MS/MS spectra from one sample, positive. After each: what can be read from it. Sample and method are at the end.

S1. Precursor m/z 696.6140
265.252/2.4 C18H33O+;397.330/39.0 C24H45O4+;409.332/4.6 C25H45O4+;423.346/49.2 C26H47O4+;577.517/60.5 C37H69O4+;591.532/5.9 C38H71O4+;661.599/4.8;696.612/100.0 precursor
Call: Likely formula C42H78O6 ([M+NH4]+, ion C42H82NO6+). Likely class: Glycerolipids. Estimated probability 0.98. Elutes at 547 s.

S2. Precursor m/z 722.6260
421.329/15.6 C26H45O4+;423.345/56.1 C26H47O4+;425.362/13.2 C26H49O4+;603.531/58.3 C39H71O4+;607.552/2.7;722.626/100.0 precursor
Call: Likely formula C44H80O6 ([M+NH4]+, ion C44H84NO6+). Estimated probability 0.99. Elutes at 552 s.

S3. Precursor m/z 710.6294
265.251/2.5 C18H33O+;360.350/1.8;409.329/43.8 C25H45O4+;411.346/45.2 C25H47O4+;437.361/29.6 C27H49O4+;577.516/32.3 C37H69O4+;605.547/41.8 C39H73O4+;640.623/4.6 C40H82NO4+ (loss of C3H2O2);710.625/100.0 precursor
Call: [M+NH4]+ of TG 40:1, C43H80O6 (rule-based lipid annotation). Elutes at 557 s.

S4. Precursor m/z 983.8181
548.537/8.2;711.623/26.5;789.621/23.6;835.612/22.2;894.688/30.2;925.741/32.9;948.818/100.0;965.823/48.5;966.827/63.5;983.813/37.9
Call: No annotation. Elutes at 558 s.

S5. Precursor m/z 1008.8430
264.269/5.0 C18H34N+;546.522/10.0;564.533/8.2 C36H70NO3+;574.550/6.4;592.565/4.9 C38H74NO3+;990.829/100.0 C60H112NO9+ (loss of H2O);1008.832/37.5 precursor
Call: Likely formula C60H113NO10 ([M+H]+, ion C60H114NO10+). Estimated probability 0.98. Elutes at 558 s.
Possible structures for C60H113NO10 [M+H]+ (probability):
  CCCCCCC=CCCCCCCCCCC(=O)OC1C(OCC(NC(=O)C(O)CCCCCCCCCCCCCCCC)C(O)C=CCCCCCCCCCCCCC)OC(CO)C(O)C1O 0.50
  other 0.50

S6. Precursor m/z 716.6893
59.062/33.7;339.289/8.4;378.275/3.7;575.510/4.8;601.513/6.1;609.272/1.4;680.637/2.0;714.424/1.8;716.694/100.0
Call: Unassigned. Elutes at 560 s.

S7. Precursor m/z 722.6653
339.289/50.1 C21H39O3+;423.382/56.9 C27H51O3+;687.625/100.0 C45H83O4+ (loss of H2O + NH3);705.636/10.8 C45H85O5+ (loss of NH3);722.662/37.5 precursor
Call: Lipid: DG 18:1_24:1 (C45H84O5, [M+NH4]+). Elutes at 562 s.

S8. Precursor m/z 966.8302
264.267/7.8 C18H34N+;530.523/5.5;548.535/17.8;948.816/100.0 C58H110NO8+ (loss of H2O);966.825/49.5 precursor
Call: Likely formula C58H111NO9 ([M+H]+, ion C58H112NO9+). Estimated probability 0.97. Elutes at 563 s.
Possible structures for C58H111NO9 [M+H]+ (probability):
  CCCCCCCCCCCCCC=CC(O)C(COC1OC(CO)C(O)C(O)C1OC(=O)CCCCCCCCCCCCCCC)NC(=O)CCCCCCCCCCCCCCCCC (in silico) 0.17
  CCCCCCCCCCCCCC=CC(O)C(COC1OC(COC(=O)CCCCCCCCCCCCCCC)C(O)C(O)C1O)NC(=O)CCCCCCCCCCCCCCCCC (in silico) 0.03
  other 0.80

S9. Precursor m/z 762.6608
184.074/13.2;463.377/13.7 C29H51O4+;465.392/20.0 C29H53O4+;489.392/12.3 C31H53O4+;491.407/16.6 C31H55O4+;547.472/10.7 C35H63O4+;573.487/10.0 C37H65O4+;575.503/27.6 C37H67O4+;601.518/8.0 C39H69O4+;762.656/100.0 precursor
Call: triacylglycerol; TG 44:3; C47H84O6; [M+NH4]+. Only the total of carbons and double bonds is known. Elutes at 565 s.

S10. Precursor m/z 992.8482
264.268/9.5 C18H34N+;530.529/5.8;548.539/17.2 C36H70NO2+;974.836/100.0 C60H112NO8+ (loss of H2O);992.845/64.6 precursor
Call: Likely formula C60H113NO9 ([M+H]+, ion C60H114NO9+). Estimated probability 0.98. Elutes at 566 s.
Possible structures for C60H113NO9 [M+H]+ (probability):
  CCCCCCCCC=CCCCCCCCC(=O)OCC1OC(OCC(NC(=O)CCCCCCCCCCCCCCCCC)C(O)C=CCCCCCCCCCCCCC)C(O)C(O)C1O (in silico) 0.09
  CCCCCCC=CCCCCCCCCCC(=O)OC1C(OCC(NC(=O)CCCCCCCCCCCCCCCCC)C(O)C=CCCCCCCCCCCCCC)OC(CO)C(O)C1O (in silico) 0.06
  other 0.85

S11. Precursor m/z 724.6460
338.276/5.9;339.279/4.6;423.345/39.3 C26H47O4+;425.360/34.0 C26H49O4+;426.402/10.1;427.407/8.3;605.548/44.1 C39H73O4+;619.558/5.2;689.634/40.5 C44H83NO4+•;724.647/100.0 precursor
Call: Ion formula C44H86NO6+; adduct and structure open. Estimated probability 0.96. Elutes at 569 s.

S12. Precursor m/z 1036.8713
264.269/5.0 C18H34N+;574.555/15.4 C38H72NO2+;592.566/16.3 C38H74NO3+;1018.860/100.0 C62H116NO9+ (loss of H2O);1036.868/28.8 precursor
Call: Likely formula C62H117NO10 ([M+H]+, ion C62H118NO10+). Likely class: Sphingolipids. Estimated probability 0.98. Elutes at 571 s.
Possible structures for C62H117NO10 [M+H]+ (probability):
  CCCCCCC=CCCCCCCCCCC(=O)OC1C(OCC(NC(=O)C(O)CCCCCCCCCCCCCCCCCC)C(O)C=CCCCCCCCCCCCCC)OC(CO)C(O)C1O 0.30
  CCCCCCC=CCCCCCCCCCC(=O)OC1C(OCC(NC(=O)C(O)CCCCCCCCCCCCCCCCCCCC)C(O)C=CCCCCCCCCCCC)OC(CO)C(O)C1O 0.05
  other 0.65

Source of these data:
Organism or sample type: Mus musculus
This injection: genotype: wild type; treatment: high-fat diet (54% kcal lard); strain: BKS (C57BLKS/J); method: QTOF positive mode; material: sciatic nerve; time: 36 weeks of age
Data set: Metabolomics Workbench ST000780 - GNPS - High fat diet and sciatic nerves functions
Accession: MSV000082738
